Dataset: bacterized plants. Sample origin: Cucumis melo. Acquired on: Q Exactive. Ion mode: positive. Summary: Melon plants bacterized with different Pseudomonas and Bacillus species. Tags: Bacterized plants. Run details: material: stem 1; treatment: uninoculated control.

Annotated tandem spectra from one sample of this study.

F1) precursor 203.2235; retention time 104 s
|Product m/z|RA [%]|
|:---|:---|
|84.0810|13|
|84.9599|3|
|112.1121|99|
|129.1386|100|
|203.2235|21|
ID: [M+H]+ of C10H26N4: Spermine, NCCCNCCCCNCCCN. Likely class: Organonitrogen compounds.
Peaks: 84.0810 C5H10N+ (C5H17N3 lost); 129.1386 C7H17N2+ (piece *CCCCNCCCN); 203.2235 precursor
Ranked candidates for C10H26N4 [M+H]+: Spermine, NCCCNCCCCNCCCN: 92%; other: 8%

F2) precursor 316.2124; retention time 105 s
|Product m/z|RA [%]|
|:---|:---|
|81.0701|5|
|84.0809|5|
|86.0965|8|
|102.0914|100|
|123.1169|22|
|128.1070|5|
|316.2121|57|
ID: Likely formula C16H29NO5 ([M+H]+, ion C16H30NO5+). Likely class: Fatty Acyls.
Peaks: 81.0701 C6H9+; 84.0809 C5H10N+; 86.0965 C5H12N+; 102.0914 C5H12NO+; 123.1169 C9H15+ (C7H15NO5 lost); 128.1070 C7H14NO+ (C9H16O4 lost); 316.2121 precursor
Ranked candidates for C16H29NO5 [M+H]+: COC(=O)CCC(=O)OCCN1C(C)(C)CC(O)CC1(C)C: 11%; CC1(C)CC(OC(=O)CCCC(=O)O)CC(C)(C)N1CCO (in silico): 3%; COC(=O)CCC(=O)OC1CC(C)(C)N(CCO)C(C)(C)C1 (in silico): 3%; other: 83%

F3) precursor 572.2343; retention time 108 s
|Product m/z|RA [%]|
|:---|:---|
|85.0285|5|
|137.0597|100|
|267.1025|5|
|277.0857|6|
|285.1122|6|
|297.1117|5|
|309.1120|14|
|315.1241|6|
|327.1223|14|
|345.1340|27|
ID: Likely formula C26H34O13 ([M+NH4]+, ion C26H38NO13+).
Peaks: 85.0285 C4H5O2+; 137.0597 C8H9O2+; 267.1025 C17H15O3+; 277.0857 C18H13O3+; 285.1122 C17H17O4+; 297.1117 C18H17O4+; 309.1120 C19H17O4+; 315.1241 C18H19O5+; 345.1340 C19H21O6+
Ranked candidates for C26H34O13 [M+NH4]+: COc1cc(C2OCC(O)(Cc3ccc(OC4OC(CO)C(O)C(O)C4O)c(OC)c3)C2(O)CO)ccc1O: 6%; COc1cc(CC2(O)COC(c3ccc(OC4OC(CO)C(O)C(O)C4O)c(OC)c3)C2(O)CO)ccc1O: 4%; other: 90%

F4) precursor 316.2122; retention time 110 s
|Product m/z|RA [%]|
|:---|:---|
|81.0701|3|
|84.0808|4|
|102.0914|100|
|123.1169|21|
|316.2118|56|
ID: Likely formula C16H29NO5 ([M+H]+, ion C16H30NO5+). Likely class: Fatty Acyls.
Peaks: 102.0914 C5H12NO+; 123.1169 C9H15+ (C7H15NO5 lost); 316.2118 precursor
Ranked candidates for C16H29NO5 [M+H]+: COC(=O)CCC(=O)OCCN1C(C)(C)CC(O)CC1(C)C: 11%; CC1(C)CC(OC(=O)CCCC(=O)O)CC(C)(C)N1CCO (in silico): 3%; COC(=O)CCC(=O)OC1CC(C)(C)N(CCO)C(C)(C)C1 (in silico): 3%; other: 83%

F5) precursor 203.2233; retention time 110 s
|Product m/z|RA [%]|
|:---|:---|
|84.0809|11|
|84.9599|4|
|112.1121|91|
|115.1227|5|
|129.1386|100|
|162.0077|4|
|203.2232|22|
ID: [M+H]+ of C10H26N4: Spermine, NCCCNCCCCNCCCN. Likely class: Organonitrogen compounds.
Peaks: 84.0809 C5H10N+ (C5H17N3 lost); 115.1227 C6H15N2+ (piece *CCCNCCCN); 129.1386 C7H17N2+ (piece *CCCCNCCCN); 203.2232 precursor
Ranked candidates for C10H26N4 [M+H]+: Spermine, NCCCNCCCCNCCCN: 91%; other: 9%

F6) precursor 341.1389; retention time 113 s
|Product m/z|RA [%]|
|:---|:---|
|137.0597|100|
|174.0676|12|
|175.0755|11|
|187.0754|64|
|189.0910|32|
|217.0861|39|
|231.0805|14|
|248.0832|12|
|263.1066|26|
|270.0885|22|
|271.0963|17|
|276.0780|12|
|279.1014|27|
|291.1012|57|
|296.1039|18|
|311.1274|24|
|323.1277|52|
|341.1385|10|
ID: The ion is C20H21O5+.
Peaks: 137.0597 C8H9O2+; 174.0676 C11H10O2+•; 175.0755 C11H11O2+ (C9H10O3 lost); 187.0754 C12H11O2+ (C8H10O3 lost); 189.0910 C12H13O2+ (C8H8O3 lost); 217.0861 C13H13O3+ (C7H8O2 lost); 231.0805 C17H11O+ (C3H10O4 lost); 248.0832 C17H12O2+•; 263.1066 C18H15O2+ (C2H6O3 lost); 270.0885 C16H14O4+•; 271.0963 C16H15O4+ (C4H6O lost); 276.0780 C18H12O3+•; 279.1014 C18H15O3+ (C2H6O2 lost); 291.1012 C19H15O3+ (CH6O2 lost); 296.1039 C18H16O4+•; 311.1274 C19H19O4+ (CH2O lost); 323.1277 C20H19O4+ (H2O lost); 341.1385 precursor

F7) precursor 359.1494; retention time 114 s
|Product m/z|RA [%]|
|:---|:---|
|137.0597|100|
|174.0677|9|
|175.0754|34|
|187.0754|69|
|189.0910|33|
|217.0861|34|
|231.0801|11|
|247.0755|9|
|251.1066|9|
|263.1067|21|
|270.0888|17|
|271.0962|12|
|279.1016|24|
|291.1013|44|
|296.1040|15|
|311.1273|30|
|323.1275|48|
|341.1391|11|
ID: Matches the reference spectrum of pinoresinol. Formula C20H22O6, ion [M+H]+, structure COc1cc(C2OCC3C(c4ccc(O)c(OC)c4)OCC23)ccc1O. Compound class: Furanoid lignans.
Peaks: 137.0597 C8H9O2+; 175.0754 C11H11O2+ (C9H12O4 lost); 187.0754 C12H11O2+ (C8H12O4 lost); 189.0910 C12H13O2+ (C8H10O4 lost); 217.0861 C13H13O3+ (C7H10O3 lost); 231.0801 C17H11O+ (C3H12O5 lost); 247.0755 C17H11O2+ (C3H12O4 lost); 251.1066 C17H15O2+ (C3H8O4 lost); 263.1067 C18H15O2+ (C2H8O4 lost); 270.0888 C16H14O4+•; 271.0962 C16H15O4+ (C4H8O2 lost); 279.1016 C18H15O3+ (C2H8O3 lost); 291.1013 C19H15O3+ (CH8O3 lost); 296.1040 C18H16O4+•; 311.1273 C19H19O4+ (CH4O2 lost); 323.1275 C20H19O4+ (2 H2O lost); 341.1391 C20H21O5+ (H2O lost)

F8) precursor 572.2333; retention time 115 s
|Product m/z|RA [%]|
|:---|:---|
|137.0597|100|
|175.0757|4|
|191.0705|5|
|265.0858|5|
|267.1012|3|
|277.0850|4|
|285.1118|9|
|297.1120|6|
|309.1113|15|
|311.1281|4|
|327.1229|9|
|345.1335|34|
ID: Likely formula C26H34O13 ([M+NH4]+, ion C26H38NO13+).
Peaks: 137.0597 C8H9O2+; 175.0757 C11H11O2+; 191.0705 C11H11O3+; 265.0858 C17H13O3+; 277.0850 C18H13O3+; 285.1118 C17H17O4+; 297.1120 C18H17O4+; 309.1113 C19H17O4+; 345.1335 C19H21O6+
Ranked candidates for C26H34O13 [M+NH4]+: COc1cc(C2OCC(O)(Cc3ccc(OC4OC(CO)C(O)C(O)C4O)c(OC)c3)C2(O)CO)ccc1O: 6%; COc1cc(CC2(O)COC(c3ccc(OC4OC(CO)C(O)C(O)C4O)c(OC)c3)C2(O)CO)ccc1O: 4%; other: 90%

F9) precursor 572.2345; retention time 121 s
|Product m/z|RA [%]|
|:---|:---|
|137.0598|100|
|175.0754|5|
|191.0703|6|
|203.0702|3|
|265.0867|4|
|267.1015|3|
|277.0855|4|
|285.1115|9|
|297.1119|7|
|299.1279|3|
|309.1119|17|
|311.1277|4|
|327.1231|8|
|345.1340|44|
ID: Likely formula C26H34O13 ([M+NH4]+, ion C26H38NO13+).
Peaks: 137.0598 C8H9O2+; 175.0754 C11H11O2+; 191.0703 C11H11O3+; 285.1115 C17H17O4+; 297.1119 C18H17O4+; 309.1119 C19H17O4+; 311.1277 C19H19O4+; 345.1340 C19H21O6+
Ranked candidates for C26H34O13 [M+NH4]+: COc1cc(C2OCC(O)(Cc3ccc(OC4OC(CO)C(O)C(O)C4O)c(OC)c3)C2(O)CO)ccc1O: 6%; COc1cc(CC2(O)COC(c3ccc(OC4OC(CO)C(O)C(O)C4O)c(OC)c3)C2(O)CO)ccc1O: 4%; other: 90%

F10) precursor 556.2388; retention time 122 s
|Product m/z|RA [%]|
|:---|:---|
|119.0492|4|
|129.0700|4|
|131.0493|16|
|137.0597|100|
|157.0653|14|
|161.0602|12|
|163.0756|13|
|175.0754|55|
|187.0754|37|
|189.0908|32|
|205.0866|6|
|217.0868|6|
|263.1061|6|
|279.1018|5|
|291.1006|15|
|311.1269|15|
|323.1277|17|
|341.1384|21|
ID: [M+NH4]+ of C26H34O12; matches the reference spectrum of COc1cc(C(O)C2COC(c3ccc(OC4OC(CO)C(O)C(O)C4O)c(OC)c3)C2CO)ccc1O. A positional isomer or stereoisomer could give the same spectrum. (Lignans, neolignans and related compounds > Lignan glycosides).
Peaks: 137.0597 C8H9O2+; 157.0653 C11H9O+; 163.0756 C10H11O2+; 175.0754 C11H11O2+; 187.0754 C12H11O2+; 189.0908 C12H13O2+; 205.0866 C12H13O3+; 217.0868 C13H13O3+; 279.1018 C18H15O3+; 291.1006 C19H15O3+

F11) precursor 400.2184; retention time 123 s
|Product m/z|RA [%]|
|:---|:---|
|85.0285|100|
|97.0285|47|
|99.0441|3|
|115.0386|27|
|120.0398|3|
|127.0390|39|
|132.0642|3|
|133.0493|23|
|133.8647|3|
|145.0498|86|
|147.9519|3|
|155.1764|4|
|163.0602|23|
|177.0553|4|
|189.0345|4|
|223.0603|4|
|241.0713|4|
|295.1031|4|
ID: Likely formula C16H30O10 ([M+NH4]+, ion C16H34NO10+). Likely class: Fatty Acyls.
Peaks: 85.0285 C4H5O2+; 97.0285 C5H5O2+; 115.0386 C5H7O3+; 127.0390 C6H7O3+; 133.0493 C5H9O4+; 145.0498 C6H9O4+; 163.0602 C6H11O5+; 177.0553 C10H9O3+
Ranked candidates for C16H30O10 [M+NH4]+: CC(C)CCOC1OC(COC2OCC(O)C(O)C2O)C(O)C(O)C1O: 13%; CCCCCOC1OC(COC2OCC(O)C(O)C2O)C(O)C(O)C1O (in silico): 7%; other: 80%

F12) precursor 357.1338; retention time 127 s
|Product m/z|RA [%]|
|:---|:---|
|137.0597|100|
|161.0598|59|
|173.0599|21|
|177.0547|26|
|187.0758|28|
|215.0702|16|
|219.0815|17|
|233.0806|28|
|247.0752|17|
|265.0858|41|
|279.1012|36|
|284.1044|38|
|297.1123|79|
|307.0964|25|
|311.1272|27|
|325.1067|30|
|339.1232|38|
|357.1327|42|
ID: The ion is C20H21O6+.
Peaks: 137.0597 C8H9O2+; 161.0598 C10H9O2+ (C10H12O4 lost); 173.0599 C11H9O2+ (C9H12O4 lost); 177.0547 C10H9O3+ (C10H12O3 lost); 187.0758 C12H11O2+ (C8H10O4 lost); 215.0702 C13H11O3+ (C7H10O3 lost); 219.0815 C16H11O+ (C4H10O5 lost); 233.0806 C13H13O4+ (C7H8O2 lost); 247.0752 C17H11O2+ (C3H10O4 lost); 265.0858 C17H13O3+ (C3H8O3 lost); 279.1012 C18H15O3+ (C2H6O3 lost); 284.1044 C17H16O4+•; 297.1123 C18H17O4+ (C2H4O2 lost); 307.0964 C19H15O4+ (CH6O2 lost); 311.1272 C19H19O4+ (CH2O2 lost); 325.1067 C19H17O5+ (CH4O lost); 339.1232 C20H19O5+ (H2O lost); 357.1327 precursor

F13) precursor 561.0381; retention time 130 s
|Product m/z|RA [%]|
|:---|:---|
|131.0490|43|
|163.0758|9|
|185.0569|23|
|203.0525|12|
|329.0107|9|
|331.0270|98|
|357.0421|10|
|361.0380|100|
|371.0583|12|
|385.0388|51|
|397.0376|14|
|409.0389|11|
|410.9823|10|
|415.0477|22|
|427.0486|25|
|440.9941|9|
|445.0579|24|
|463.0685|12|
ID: No annotation.

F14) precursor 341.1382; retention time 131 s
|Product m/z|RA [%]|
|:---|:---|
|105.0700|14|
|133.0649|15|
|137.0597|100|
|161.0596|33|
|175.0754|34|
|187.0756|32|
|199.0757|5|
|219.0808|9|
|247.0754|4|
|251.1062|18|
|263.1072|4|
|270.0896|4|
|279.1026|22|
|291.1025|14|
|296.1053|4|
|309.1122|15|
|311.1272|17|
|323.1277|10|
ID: The ion is C20H21O5+.
Peaks: 105.0700 C8H9+; 133.0649 C9H9O+; 137.0597 C8H9O2+; 161.0596 C10H9O2+ (C10H12O3 lost); 175.0754 C11H11O2+ (C9H10O3 lost); 187.0756 C12H11O2+ (C8H10O3 lost); 199.0757 C13H11O2+ (C7H10O3 lost); 219.0808 C16H11O+ (C4H10O4 lost); 247.0754 C17H11O2+ (C3H10O3 lost); 251.1062 C17H15O2+ (C3H6O3 lost); 279.1026 C18H15O3+ (C2H6O2 lost); 291.1025 C19H15O3+ (CH6O2 lost); 309.1122 C19H17O4+ (CH4O lost); 311.1272 C19H19O4+ (CH2O lost); 323.1277 C20H19O4+ (H2O lost)

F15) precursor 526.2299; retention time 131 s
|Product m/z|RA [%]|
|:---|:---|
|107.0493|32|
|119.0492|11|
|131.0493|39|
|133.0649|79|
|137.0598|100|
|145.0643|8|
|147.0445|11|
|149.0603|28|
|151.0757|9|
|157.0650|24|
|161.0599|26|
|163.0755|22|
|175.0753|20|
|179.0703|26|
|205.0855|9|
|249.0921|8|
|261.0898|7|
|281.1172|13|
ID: Likely formula C25H32O11 ([M+NH4]+, ion C25H36NO11+).
Peaks: 107.0493 C7H7O+; 119.0492 C8H7O+; 131.0493 C9H7O+; 133.0649 C9H9O+; 137.0598 C8H9O2+; 145.0643 C10H9O+; 147.0445 C9H7O2+; 149.0603 C9H9O2+; 151.0757 C9H11O2+; 157.0650 C11H9O+; 161.0599 C10H9O2+; 163.0755 C10H11O2+; 175.0753 C11H11O2+; 179.0703 C10H11O3+; 205.0855 C12H13O3+; 249.0921 C17H13O2+; 281.1172 C18H17O3+

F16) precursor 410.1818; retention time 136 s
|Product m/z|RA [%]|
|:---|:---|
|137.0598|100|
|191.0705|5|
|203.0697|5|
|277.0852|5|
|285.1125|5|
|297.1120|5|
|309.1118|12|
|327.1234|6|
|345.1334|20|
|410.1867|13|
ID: Likely formula C20H24O8 ([M+NH4]+, ion C20H28NO8+).
Peaks: 137.0598 C8H9O2+; 191.0705 C11H11O3+; 203.0697 C12H11O3+; 277.0852 C18H13O3+ (C2H15NO5 lost); 285.1125 C17H17O4+ (C3H11NO4 lost); 297.1120 C18H17O4+ (C2H11NO4 lost); 309.1118 C19H17O4+ (CH11NO4 lost); 327.1234 C19H19O5+ (CH9NO3 lost); 345.1334 C19H21O6+ (CH7NO2 lost)
Ranked candidates for C20H24O8 [M+NH4]+: Massoniresinol, COc1cc(CC2(O)COC(c3ccc(O)c(OC)c3)C2(O)CO)ccc1O: 9%; COc1cc(C2Oc3c(OC)cc(C(O)C(O)CO)cc3C2CO)ccc1O: 6%; other: 85%

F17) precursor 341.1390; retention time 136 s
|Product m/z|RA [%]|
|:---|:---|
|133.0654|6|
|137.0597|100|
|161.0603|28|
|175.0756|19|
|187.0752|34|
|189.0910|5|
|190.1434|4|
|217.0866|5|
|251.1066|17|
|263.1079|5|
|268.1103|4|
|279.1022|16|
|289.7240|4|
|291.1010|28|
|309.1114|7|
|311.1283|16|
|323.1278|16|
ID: The ion is C20H21O5+.
Peaks: 133.0654 C9H9O+; 137.0597 C8H9O2+; 161.0603 C10H9O2+ (C10H12O3 lost); 175.0756 C11H11O2+ (C9H10O3 lost); 187.0752 C12H11O2+ (C8H10O3 lost); 189.0910 C12H13O2+ (C8H8O3 lost); 217.0866 C13H13O3+ (C7H8O2 lost); 251.1066 C17H15O2+ (C3H6O3 lost); 279.1022 C18H15O3+ (C2H6O2 lost); 291.1010 C19H15O3+ (CH6O2 lost); 309.1114 C19H17O4+ (CH4O lost); 311.1283 C19H19O4+ (CH2O lost); 323.1278 C20H19O4+ (H2O lost)

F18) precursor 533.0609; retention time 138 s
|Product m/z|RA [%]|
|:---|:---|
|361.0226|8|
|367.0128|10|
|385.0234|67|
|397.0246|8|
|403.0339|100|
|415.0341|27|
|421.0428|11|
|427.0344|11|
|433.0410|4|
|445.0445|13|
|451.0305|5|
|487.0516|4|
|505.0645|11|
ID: Not annotated.

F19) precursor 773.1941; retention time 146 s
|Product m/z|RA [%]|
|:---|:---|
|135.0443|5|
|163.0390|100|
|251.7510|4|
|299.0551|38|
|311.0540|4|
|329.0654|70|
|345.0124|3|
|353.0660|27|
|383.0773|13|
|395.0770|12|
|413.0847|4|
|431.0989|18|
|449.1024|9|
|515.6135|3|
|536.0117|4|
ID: Likely formula C36H36O19 ([M+H]+, ion C36H37O19+). Likely class: Flavonoids.
Peaks: 135.0443 C8H7O2+; 163.0390 C9H7O3+; 299.0551 C16H11O6+; 311.0540 C17H11O6+; 329.0654 C17H13O7+; 353.0660 C19H13O7+; 383.0773 C20H15O8+; 395.0770 C21H15O8+; 431.0989 C21H19O10+
Ranked candidates for C36H36O19 [M+H]+: O=C(C=Cc1ccc(O)c(O)c1)OCC1OC(OC2C(c3c(O)cc4oc(-c5ccc(O)c(O)c5)cc(=O)c4c3O)OC(CO)C(O)C2O)C(O)C(O)C1O (in silico): 14%; O=C(C=Cc1ccc(O)c(O)c1)OCC1OC(Oc2cc3oc(-c4ccc(O)c(O)c4)cc(=O)c3c(O)c2C2OC(CO)C(O)C(O)C2O)C(O)C(O)C1O (in silico): 6%; other: 80%

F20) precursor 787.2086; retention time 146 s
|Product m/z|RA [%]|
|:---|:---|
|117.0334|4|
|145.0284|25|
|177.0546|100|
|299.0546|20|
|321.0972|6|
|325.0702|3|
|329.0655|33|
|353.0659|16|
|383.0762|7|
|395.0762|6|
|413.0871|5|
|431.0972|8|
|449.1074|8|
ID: COc1cc(C=CC(=O)OCC2OC(OC3C(c4c(O)cc5oc(-c6ccc(O)c(O)c6)cc(=O)c5c4O)OC(CO)C(O)C3O)C(O)C(O)C2O)ccc1O or a close isomer (C37H38O19, [M+H]+). Likely class: Flavonoids.
Peaks: 145.0284 C9H5O2+; 177.0546 C10H9O3+; 299.0546 C16H11O6+; 321.0972 C16H17O7+; 329.0655 C17H13O7+; 353.0659 C19H13O7+; 383.0762 C20H15O8+; 395.0762 C21H15O8+; 413.0871 C21H17O9+; 431.0972 C21H19O10+; 449.1074 C21H21O11+
Ranked candidates for C37H38O19 [M+H]+: COc1cc(C=CC(=O)OCC2OC(OC3C(c4c(O)cc5oc(-c6ccc(O)c(O)c6)cc(=O)c5c4O)OC(CO)C(O)C3O)C(O)C(O)C2O)ccc1O: 19%; 7-O-(6-feruoylglucosyl)isoorientin, COc1cc(C=CC(=O)OCC2OC(Oc3cc4oc(-c5ccc(O)c(O)c5)cc(=O)c4c(O)c3C3OC(CO)C(O)C(O)C3O)C(O)C(O)C2O)ccc1O: 8%; other: 73%

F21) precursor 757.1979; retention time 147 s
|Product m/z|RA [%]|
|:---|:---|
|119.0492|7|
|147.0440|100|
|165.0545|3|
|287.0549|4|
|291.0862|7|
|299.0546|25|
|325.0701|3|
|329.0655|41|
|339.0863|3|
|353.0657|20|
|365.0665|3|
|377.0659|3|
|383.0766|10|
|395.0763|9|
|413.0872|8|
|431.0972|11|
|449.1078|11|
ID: Isoorientin 2''-[p-coumaroyl-(->6)-glucoside], O=C(C=Cc1ccc(O)cc1)OCC1OC(OC2C(c3c(O)cc4oc(-c5ccc(O)c(O)c5)cc(=O)c4c3O)OC(CO)C(O)C2O)C(O)C(O)C1O or a close isomer (C36H36O18, [M+H]+). Likely class: Flavonoids.
Peaks: 119.0492 C8H7O+; 147.0440 C9H7O2+; 291.0862 C15H15O6+; 299.0546 C16H11O6+; 329.0655 C17H13O7+; 353.0657 C19H13O7+; 383.0766 C20H15O8+; 395.0763 C21H15O8+; 413.0872 C21H17O9+; 431.0972 C21H19O10+; 449.1078 C21H21O11+
Ranked candidates for C36H36O18 [M+H]+: Isoorientin 2''-[p-coumaroyl-(->6)-glucoside], O=C(C=Cc1ccc(O)cc1)OCC1OC(OC2C(c3c(O)cc4oc(-c5ccc(O)c(O)c5)cc(=O)c4c3O)OC(CO)C(O)C2O)C(O)C(O)C1O: 10%; O=C(C=Cc1ccc(O)cc1)OCC1OC(Oc2cc3oc(-c4ccc(O)c(O)c4)cc(=O)c3c(O)c2C2OC(CO)C(O)C(O)C2O)C(O)C(O)C1O (in silico): 7%; other: 83%

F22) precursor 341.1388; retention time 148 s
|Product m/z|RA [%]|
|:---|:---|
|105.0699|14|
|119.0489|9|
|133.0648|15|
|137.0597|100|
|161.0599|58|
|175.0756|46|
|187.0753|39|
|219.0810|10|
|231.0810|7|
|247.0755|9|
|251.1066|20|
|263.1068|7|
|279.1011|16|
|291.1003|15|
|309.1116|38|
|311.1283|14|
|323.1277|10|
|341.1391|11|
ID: The ion is C20H21O5+.
Peaks: 105.0699 C8H9+; 119.0489 C8H7O+; 133.0648 C9H9O+; 137.0597 C8H9O2+; 161.0599 C10H9O2+ (C10H12O3 lost); 175.0756 C11H11O2+ (C9H10O3 lost); 187.0753 C12H11O2+ (C8H10O3 lost); 219.0810 C16H11O+ (C4H10O4 lost); 231.0810 C17H11O+ (C3H10O4 lost); 247.0755 C17H11O2+ (C3H10O3 lost); 251.1066 C17H15O2+ (C3H6O3 lost); 263.1068 C18H15O2+ (C2H6O3 lost); 279.1011 C18H15O3+ (C2H6O2 lost); 309.1116 C19H17O4+ (CH4O lost); 311.1283 C19H19O4+ (CH2O lost); 323.1277 C20H19O4+ (H2O lost); 341.1391 precursor

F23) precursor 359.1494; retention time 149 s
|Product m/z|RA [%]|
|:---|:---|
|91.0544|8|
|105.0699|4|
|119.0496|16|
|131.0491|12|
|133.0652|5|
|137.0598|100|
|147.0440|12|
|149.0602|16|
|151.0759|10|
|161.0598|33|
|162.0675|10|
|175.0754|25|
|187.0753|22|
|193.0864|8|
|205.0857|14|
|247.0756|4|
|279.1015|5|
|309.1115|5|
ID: The ion is C20H23O6+.
Peaks: 91.0544 C7H7+; 119.0496 C8H7O+; 131.0491 C9H7O+; 133.0652 C9H9O+; 137.0598 C8H9O2+; 147.0440 C9H7O2+; 149.0602 C9H9O2+; 151.0759 C9H11O2+; 161.0598 C10H9O2+ (C10H14O4 lost); 175.0754 C11H11O2+ (C9H12O4 lost); 187.0753 C12H11O2+ (C8H12O4 lost); 193.0864 C11H13O3+ (C9H10O3 lost); 205.0857 C12H13O3+ (C8H10O3 lost); 247.0756 C17H11O2+ (C3H12O4 lost); 279.1015 C18H15O3+ (C2H8O3 lost); 309.1115 C19H17O4+ (CH6O2 lost)

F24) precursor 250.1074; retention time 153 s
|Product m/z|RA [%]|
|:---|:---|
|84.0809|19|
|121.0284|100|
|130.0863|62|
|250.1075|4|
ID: Likely formula C13H15NO4 ([M+H]+, ion C13H16NO4+).
Peaks: 84.0809 C5H10N+ (C8H6O4 lost); 121.0284 C7H5O2+ (C6H11NO2 lost); 130.0863 C6H12NO2+ (C7H4O2 lost); 250.1075 precursor
Ranked candidates for C13H15NO4 [M+H]+: 1-(4-hydroxybenzoyl)piperidine-2-carboxylic acid, O=C(O)C1CCCCN1C(=O)c1ccc(O)cc1: 12%; 1-(4-hydroxybenzoyl)-2-methylpyrrolidine-2-carboxylic acid, CC1(C(=O)O)CCCN1C(=O)c1ccc(O)cc1: 5%; other: 83%

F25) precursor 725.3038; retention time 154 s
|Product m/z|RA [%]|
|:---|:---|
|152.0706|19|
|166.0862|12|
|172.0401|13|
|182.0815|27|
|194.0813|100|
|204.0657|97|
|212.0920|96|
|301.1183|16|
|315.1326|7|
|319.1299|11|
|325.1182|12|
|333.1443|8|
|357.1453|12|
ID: Unassigned.

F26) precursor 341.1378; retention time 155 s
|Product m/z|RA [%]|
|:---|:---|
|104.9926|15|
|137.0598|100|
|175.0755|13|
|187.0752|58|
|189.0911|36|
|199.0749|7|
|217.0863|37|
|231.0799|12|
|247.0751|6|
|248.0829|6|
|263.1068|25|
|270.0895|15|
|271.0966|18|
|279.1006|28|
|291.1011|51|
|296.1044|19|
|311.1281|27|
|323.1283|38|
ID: The ion is C20H21O5+.
Peaks: 137.0598 C8H9O2+; 175.0755 C11H11O2+ (C9H10O3 lost); 187.0752 C12H11O2+ (C8H10O3 lost); 189.0911 C12H13O2+ (C8H8O3 lost); 199.0749 C13H11O2+ (C7H10O3 lost); 217.0863 C13H13O3+ (C7H8O2 lost); 231.0799 C17H11O+ (C3H10O4 lost); 247.0751 C17H11O2+ (C3H10O3 lost); 263.1068 C18H15O2+ (C2H6O3 lost); 270.0895 C16H14O4+•; 271.0966 C16H15O4+ (C4H6O lost); 279.1006 C18H15O3+ (C2H6O2 lost); 291.1011 C19H15O3+ (CH6O2 lost); 296.1044 C18H16O4+•; 311.1281 C19H19O4+ (CH2O lost); 323.1283 C20H19O4+ (H2O lost)

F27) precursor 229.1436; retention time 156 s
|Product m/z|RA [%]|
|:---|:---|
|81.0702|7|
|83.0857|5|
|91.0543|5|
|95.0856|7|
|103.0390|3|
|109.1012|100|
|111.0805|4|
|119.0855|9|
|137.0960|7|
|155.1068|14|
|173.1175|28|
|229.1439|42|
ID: Likely formula C12H20O4 ([M+H]+, ion C12H21O4+).
Peaks: 81.0702 C6H9+ (C6H12O4 lost); 83.0857 C6H11+ (C6H10O4 lost); 91.0543 C7H7+ (C5H14O4 lost); 95.0856 C7H11+ (C5H10O4 lost); 109.1012 C8H13+ (C4H8O4 lost); 119.0855 C9H11+ (C3H10O4 lost); 137.0960 C9H13O+ (C3H8O3 lost); 155.1068 C9H15O2+ (C3H6O2 lost); 173.1175 C9H17O3+ (C3H4O lost); 229.1439 precursor

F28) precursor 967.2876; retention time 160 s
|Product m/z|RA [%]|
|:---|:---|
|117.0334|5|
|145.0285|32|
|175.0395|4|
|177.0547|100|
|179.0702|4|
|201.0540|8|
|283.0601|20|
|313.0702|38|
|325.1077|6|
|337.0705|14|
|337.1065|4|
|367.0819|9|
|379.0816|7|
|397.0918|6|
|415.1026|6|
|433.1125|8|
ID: Not annotated.

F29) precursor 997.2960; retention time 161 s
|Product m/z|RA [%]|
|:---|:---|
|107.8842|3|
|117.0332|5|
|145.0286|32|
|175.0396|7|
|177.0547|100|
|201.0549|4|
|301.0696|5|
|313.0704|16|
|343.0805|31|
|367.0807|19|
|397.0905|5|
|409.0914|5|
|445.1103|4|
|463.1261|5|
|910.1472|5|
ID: No annotation.
